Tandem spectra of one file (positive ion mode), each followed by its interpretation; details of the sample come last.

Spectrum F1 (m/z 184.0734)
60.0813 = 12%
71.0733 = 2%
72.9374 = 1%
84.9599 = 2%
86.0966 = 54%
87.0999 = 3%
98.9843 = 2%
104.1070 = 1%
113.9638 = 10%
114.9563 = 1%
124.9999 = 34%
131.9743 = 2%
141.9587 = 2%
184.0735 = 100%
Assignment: Level 2: Phosphocholine | C5H14NO4P | [M+H]+ | C[N+](C)(C)CCOP(=O)([O-])O Regioisomers cannot be ruled out by MS2. Elutes at 0.4 min.
Annotated peaks: 60.0813 = C3H10N+ protonated trimethylamine; 86.0966 = C5H12N+; 98.9843 = H4O4P+; 124.9999 = C2H6O4P+; 184.0735 = C5H15NO4P+ (precursor)

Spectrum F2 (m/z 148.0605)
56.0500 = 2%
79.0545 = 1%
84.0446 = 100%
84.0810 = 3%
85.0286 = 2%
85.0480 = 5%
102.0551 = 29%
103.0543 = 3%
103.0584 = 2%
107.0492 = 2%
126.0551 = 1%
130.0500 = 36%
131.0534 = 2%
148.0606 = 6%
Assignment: Putatively glutamic acid (C5H9NO4, [M+H]+): NC(CCC(=O)O)C(=O)O No standard was run, so an isomer is possible. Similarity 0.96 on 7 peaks. Elutes at 0.5 min.
Annotated peaks: 56.0500 = C3H6N+; 84.0446 = C4H6NO+; 85.0286 = C4H5O2+; 102.0551 = C4H8NO2+; 130.0500 = C5H8NO3+; 148.0606 = C5H10NO4+ (precursor)

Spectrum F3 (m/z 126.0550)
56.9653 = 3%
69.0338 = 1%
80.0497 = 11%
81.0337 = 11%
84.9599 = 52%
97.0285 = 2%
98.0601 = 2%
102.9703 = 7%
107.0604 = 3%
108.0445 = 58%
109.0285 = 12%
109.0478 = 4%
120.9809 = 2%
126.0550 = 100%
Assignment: Likely formula C6H7NO2 ([M+H]+, ion C6H8NO2+). Elutes at 0.5 min.
Ranked candidates for C6H7NO2 [M+H]+: 4-aminobenzene-1,3-diol, Nc1ccc(O)cc1O 11%; 4-Aminocatechol, Nc1ccc(O)c(O)c1 11%; 3-aminobenzene-1,2-diol, Nc1cccc(O)c1O 7%; 2-aminobenzene-1,3-diol, Nc1c(O)cccc1O 5%; aminohydroquinone, Nc1cc(O)ccc1O 4%; none of these 62%
Annotated peaks: 80.0497 = C5H6N+; 81.0337 = C5H5O+; 97.0285 = C5H5O2+; 108.0445 = C6H6NO+; 109.0285 = C6H5O2+; 126.0550 = C6H8NO2+ (precursor)

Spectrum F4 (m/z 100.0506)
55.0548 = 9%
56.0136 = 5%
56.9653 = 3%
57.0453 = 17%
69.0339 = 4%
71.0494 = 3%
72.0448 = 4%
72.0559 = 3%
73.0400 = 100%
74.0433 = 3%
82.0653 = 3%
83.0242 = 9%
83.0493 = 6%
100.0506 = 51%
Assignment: Likely formula C3H5N3O ([M+H]+, ion C3H6N3O+). Elutes at 0.6 min.
Ranked candidates for C3H5N3O [M+H]+: cyanomethylurea, N#CCNC(N)=O 13%; 5-amino-1H-imidazol-4-ol, Nc1[nH]cnc1O 7%; N=C1OC(=N)C1N (in silico) 6%; 4-amino-1,3-dihydroimidazol-2-one, Nc1c[nH]c(=O)[nH]1 5%; 2,5-dihydro-1H-1,3,5-triazin-6-one, O=C1NC=NCN1 5%; none of these 64%
Annotated peaks: 56.0136 = C2H2NO+; 57.0453 = C2H5N2+; 73.0400 = C2H5N2O+; 83.0242 = C3H3N2O+; 100.0506 = C3H6N3O+ (precursor)

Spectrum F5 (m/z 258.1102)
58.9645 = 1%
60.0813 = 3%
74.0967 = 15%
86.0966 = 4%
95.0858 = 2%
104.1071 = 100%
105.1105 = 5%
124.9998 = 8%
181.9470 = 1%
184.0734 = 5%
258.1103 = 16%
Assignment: Putatively Glycero-3-phosphocholine (C8H20NO6P, [M+H]+): C[N+](C)(C)CCOP(=O)([O-])OCC(O)CO. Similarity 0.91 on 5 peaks. Elutes at 0.6 min.
Annotated peaks: 60.0813 = C3H10N+; 86.0966 = C5H12N+; 104.1071 = C5H14NO+; 124.9998 = C2H6O4P+; 184.0734 = C5H15NO4P+; 258.1103 = C8H21NO6P+ (precursor)

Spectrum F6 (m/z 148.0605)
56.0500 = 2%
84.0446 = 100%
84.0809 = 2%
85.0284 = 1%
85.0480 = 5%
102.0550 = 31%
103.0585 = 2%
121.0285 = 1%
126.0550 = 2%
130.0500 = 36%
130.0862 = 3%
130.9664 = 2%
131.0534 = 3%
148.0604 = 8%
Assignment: [M+H]+, C5H9NO4, NC(CCC(=O)O)C(=O)O, glutamic acid [level 2]. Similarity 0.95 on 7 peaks. Elutes at 0.7 min.
Annotated peaks: 56.0500 = C3H6N+; 84.0446 = C4H6NO+; 85.0284 = C4H5O2+; 102.0550 = C4H8NO2+; 130.0500 = C5H8NO3+; 148.0604 = C5H10NO4+ (precursor)

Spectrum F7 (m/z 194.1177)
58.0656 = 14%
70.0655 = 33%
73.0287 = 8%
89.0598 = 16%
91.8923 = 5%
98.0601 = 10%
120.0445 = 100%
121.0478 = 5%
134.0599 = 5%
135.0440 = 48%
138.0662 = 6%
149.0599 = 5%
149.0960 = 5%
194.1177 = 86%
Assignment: Composition C11H16NO2+; not identified further. Elutes at 0.7 min.
Ranked candidates for C11H15NO2 [M+H]+: Butyl anthranilate, CCCCOC(=O)c1ccccc1N 36%; Isobutyl anthranilate, CC(C)COC(=O)c1ccccc1N 8%; none of these 56%
Annotated peaks: 58.0656 = C3H8N+; 70.0655 = C4H8N+; 73.0287 = C3H5O2+; 98.0601 = C5H8NO+; 120.0445 = C7H6NO+; 134.0599 = C8H8NO+; 135.0440 = C8H7O2+; 149.0599 = C9H9O2+; 149.0960 = C10H13O+; 194.1177 = C11H16NO2+ (precursor)

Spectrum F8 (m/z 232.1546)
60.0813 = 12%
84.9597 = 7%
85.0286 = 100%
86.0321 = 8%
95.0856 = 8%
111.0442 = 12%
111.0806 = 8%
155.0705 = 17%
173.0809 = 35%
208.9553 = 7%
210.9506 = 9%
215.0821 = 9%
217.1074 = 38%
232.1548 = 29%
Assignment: Fragments are those of a acylcarnitine. Mass fits CAR 4:0, C11H21NO4, as [M+H]+. Branching and the place of the chain on the backbone are not determined. Elutes at 0.8 min.
Annotated peaks: 60.0813 = C3H10N+; 85.0286 = C4H5O2+; 95.0856 = C7H11+; 111.0442 = C6H7O2+; 111.0806 = C7H11O+; 155.0705 = C8H11O3+; 173.0809 = C8H13O4+; 232.1548 = C11H22NO4+ (precursor)

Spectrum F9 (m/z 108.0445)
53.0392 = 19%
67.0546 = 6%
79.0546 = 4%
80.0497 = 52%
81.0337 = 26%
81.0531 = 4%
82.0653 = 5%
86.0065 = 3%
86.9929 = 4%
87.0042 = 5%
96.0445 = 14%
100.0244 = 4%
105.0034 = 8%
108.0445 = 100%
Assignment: Composition C6H6NO+; not identified further. Elutes at 0.9 min.
Ranked candidates: 3-amino-4-hydroxycyclohexa-2,5-dien-1-one, NC1=CC(=O)C=CC1O as [M+H-H2O]+ 18%; Pyridine-3-carbaldehyde, O=Cc1cccnc1 as [M+H]+ 5%; none of these 77%
Annotated peaks: 53.0392 = C4H5+; 80.0497 = C5H6N+; 81.0337 = C5H5O+; 108.0445 = C6H6NO+ (precursor)

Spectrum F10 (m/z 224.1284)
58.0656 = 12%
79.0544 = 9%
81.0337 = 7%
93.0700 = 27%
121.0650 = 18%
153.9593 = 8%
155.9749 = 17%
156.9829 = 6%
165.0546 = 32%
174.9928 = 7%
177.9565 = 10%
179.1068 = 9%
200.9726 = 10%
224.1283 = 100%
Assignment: Composition C12H18NO3+; not identified further. Elutes at 0.9 min.
Annotated peaks: 58.0656 = C3H8N+; 79.0544 = C6H7+; 81.0337 = C5H5O+; 93.0700 = C7H9+; 121.0650 = C8H9O+; 165.0546 = C9H9O3+; 179.1068 = C11H15O2+; 224.1283 = C12H18NO3+ (precursor)

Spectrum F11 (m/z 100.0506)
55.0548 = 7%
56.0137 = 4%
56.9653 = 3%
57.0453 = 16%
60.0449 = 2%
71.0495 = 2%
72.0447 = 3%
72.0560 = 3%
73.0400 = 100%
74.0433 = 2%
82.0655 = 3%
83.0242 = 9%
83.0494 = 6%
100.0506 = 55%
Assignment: Likely formula C3H5N3O ([M+H]+, ion C3H6N3O+). Elutes at 1.0 min.
Ranked candidates for C3H5N3O [M+H]+: cyanomethylurea, N#CCNC(N)=O 13%; 5-amino-1H-imidazol-4-ol, Nc1[nH]cnc1O 7%; N=C1OC(=N)C1N (in silico) 6%; 4-amino-1,3-dihydroimidazol-2-one, Nc1c[nH]c(=O)[nH]1 5%; 2,5-dihydro-1H-1,3,5-triazin-6-one, O=C1NC=NCN1 5%; none of these 64%
Annotated peaks: 57.0453 = C2H5N2+; 73.0400 = C2H5N2O+; 83.0242 = C3H3N2O+; 100.0506 = C3H6N3O+ (precursor)

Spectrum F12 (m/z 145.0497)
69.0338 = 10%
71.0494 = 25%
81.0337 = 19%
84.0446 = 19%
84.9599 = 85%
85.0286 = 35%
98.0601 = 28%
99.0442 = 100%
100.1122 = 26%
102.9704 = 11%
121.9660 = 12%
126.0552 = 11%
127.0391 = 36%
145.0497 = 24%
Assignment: Composition C6H9O4+; not identified further. Elutes at 1.0 min.
Annotated peaks: 69.0338 = C4H5O+; 71.0494 = C4H7O+; 81.0337 = C5H5O+; 85.0286 = C4H5O2+; 99.0442 = C5H7O2+; 127.0391 = C6H7O3+; 145.0497 = C6H9O4+ (precursor)

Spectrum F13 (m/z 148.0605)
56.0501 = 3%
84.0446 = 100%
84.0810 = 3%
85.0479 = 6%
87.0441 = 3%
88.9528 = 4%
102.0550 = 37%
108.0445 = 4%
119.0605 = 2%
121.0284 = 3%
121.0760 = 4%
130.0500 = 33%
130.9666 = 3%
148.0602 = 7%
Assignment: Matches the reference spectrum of glutamic acid. Formula C5H9NO4, ion [M+H]+, structure NC(CCC(=O)O)C(=O)O. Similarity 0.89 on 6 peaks. Elutes at 1.0 min.
Annotated peaks: 56.0501 = C3H6N+; 84.0446 = C4H6NO+; 102.0550 = C4H8NO2+; 130.0500 = C5H8NO3+; 148.0602 = C5H10NO4+ (precursor)

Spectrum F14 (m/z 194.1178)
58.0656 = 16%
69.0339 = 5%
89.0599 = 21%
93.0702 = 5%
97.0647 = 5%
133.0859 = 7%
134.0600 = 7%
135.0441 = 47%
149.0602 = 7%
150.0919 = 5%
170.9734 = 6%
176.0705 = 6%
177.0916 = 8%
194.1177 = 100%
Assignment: Composition C11H16NO2+; not identified further. Elutes at 1.0 min.
Ranked candidates: 1,3-Benzodioxolylbutanamine, CCC(N)Cc1ccc2c(c1)OCO2 as [M+H]+ 13%; cyclopropyl-(4-methoxyphenyl)methanone, COc1ccc(C(=O)C2CC2)cc1 as [M+NH4]+ 12%; none of these 75%
Annotated peaks: 58.0656 = C3H8N+; 69.0339 = C4H5O+; 93.0702 = C7H9+; 97.0647 = C6H9O+; 134.0600 = C8H8NO+; 135.0441 = C8H7O2+; 149.0602 = C9H9O2+; 150.0919 = C9H12NO+; 177.0916 = C11H13O2+; 194.1177 = C11H16NO2+ (precursor)

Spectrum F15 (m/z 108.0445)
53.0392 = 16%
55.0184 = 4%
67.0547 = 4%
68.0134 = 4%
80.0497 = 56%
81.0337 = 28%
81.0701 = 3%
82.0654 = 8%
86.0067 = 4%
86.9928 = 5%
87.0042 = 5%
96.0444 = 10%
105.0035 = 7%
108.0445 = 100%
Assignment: Composition C6H6NO+; not identified further. Elutes at 1.1 min.
Ranked candidates: 3-amino-4-hydroxycyclohexa-2,5-dien-1-one, NC1=CC(=O)C=CC1O as [M+H-H2O]+ 18%; Pyridine-3-carbaldehyde, O=Cc1cccnc1 as [M+H]+ 5%; none of these 77%
Annotated peaks: 53.0392 = C4H5+; 55.0184 = C3H3O+; 68.0134 = C3H2NO+; 80.0497 = C5H6N+; 81.0337 = C5H5O+; 108.0445 = C6H6NO+ (precursor)

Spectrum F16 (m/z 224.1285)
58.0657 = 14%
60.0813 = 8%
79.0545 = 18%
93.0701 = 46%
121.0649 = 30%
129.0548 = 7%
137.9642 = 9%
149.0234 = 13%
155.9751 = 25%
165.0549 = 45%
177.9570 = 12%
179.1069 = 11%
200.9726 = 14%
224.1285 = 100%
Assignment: Composition C12H18NO3+; not identified further. Elutes at 1.1 min.
Annotated peaks: 58.0657 = C3H8N+; 60.0813 = C3H10N+; 79.0545 = C6H7+; 93.0701 = C7H9+; 121.0649 = C8H9O+; 129.0548 = C6H9O3+; 165.0549 = C9H9O3+; 179.1069 = C11H15O2+; 224.1285 = C12H18NO3+ (precursor)

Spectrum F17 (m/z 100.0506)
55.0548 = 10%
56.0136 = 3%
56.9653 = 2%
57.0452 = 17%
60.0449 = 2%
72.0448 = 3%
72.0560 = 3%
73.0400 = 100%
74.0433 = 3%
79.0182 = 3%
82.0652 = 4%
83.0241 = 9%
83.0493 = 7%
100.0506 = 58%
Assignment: Likely formula C3H5N3O ([M+H]+, ion C3H6N3O+). Elutes at 1.2 min.
Ranked candidates for C3H5N3O [M+H]+: cyanomethylurea, N#CCNC(N)=O 13%; 5-amino-1H-imidazol-4-ol, Nc1[nH]cnc1O 7%; N=C1OC(=N)C1N (in silico) 6%; 4-amino-1,3-dihydroimidazol-2-one, Nc1c[nH]c(=O)[nH]1 5%; 2,5-dihydro-1H-1,3,5-triazin-6-one, O=C1NC=NCN1 5%; none of these 64%
Annotated peaks: 57.0452 = C2H5N2+; 73.0400 = C2H5N2O+; 83.0241 = C3H3N2O+; 100.0506 = C3H6N3O+ (precursor)

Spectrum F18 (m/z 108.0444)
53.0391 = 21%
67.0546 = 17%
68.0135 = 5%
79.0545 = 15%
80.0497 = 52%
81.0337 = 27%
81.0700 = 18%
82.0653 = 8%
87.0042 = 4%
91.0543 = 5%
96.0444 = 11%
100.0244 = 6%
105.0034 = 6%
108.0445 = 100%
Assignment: Composition C6H6NO+; not identified further. Elutes at 1.2 min.
Ranked candidates: 3-amino-4-hydroxycyclohexa-2,5-dien-1-one, NC1=CC(=O)C=CC1O as [M+H-H2O]+ 18%; Pyridine-3-carbaldehyde, O=Cc1cccnc1 as [M+H]+ 5%; none of these 77%
Annotated peaks: 53.0391 = C4H5+; 68.0135 = C3H2NO+; 80.0497 = C5H6N+; 81.0337 = C5H5O+; 108.0445 = C6H6NO+ (precursor)

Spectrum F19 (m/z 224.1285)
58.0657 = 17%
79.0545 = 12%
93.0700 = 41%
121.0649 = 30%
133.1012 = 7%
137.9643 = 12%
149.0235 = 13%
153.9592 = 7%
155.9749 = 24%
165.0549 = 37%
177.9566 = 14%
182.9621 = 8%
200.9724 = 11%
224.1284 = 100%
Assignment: Composition C12H18NO3+; not identified further. Elutes at 1.3 min.
Annotated peaks: 58.0657 = C3H8N+; 79.0545 = C6H7+; 93.0700 = C7H9+; 121.0649 = C8H9O+; 133.1012 = C10H13+; 165.0549 = C9H9O3+; 224.1284 = C12H18NO3+ (precursor)

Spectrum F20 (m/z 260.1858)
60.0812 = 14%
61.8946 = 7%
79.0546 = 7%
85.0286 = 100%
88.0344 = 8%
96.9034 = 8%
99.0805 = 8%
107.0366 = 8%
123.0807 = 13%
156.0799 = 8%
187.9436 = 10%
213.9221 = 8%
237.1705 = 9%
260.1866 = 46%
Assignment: Composition C13H26NO4+; not identified further. Elutes at 1.4 min.
Annotated peaks: 60.0812 = C3H10N+; 79.0546 = C6H7+; 85.0286 = C4H5O2+; 99.0805 = C6H11O+; 123.0807 = C8H11O+; 260.1866 = C13H26NO4+ (precursor)

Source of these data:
Species: Homo sapiens
MS platform: Q Exactive
Run details: material: human milk
Tags: Human milk, Breastmilk
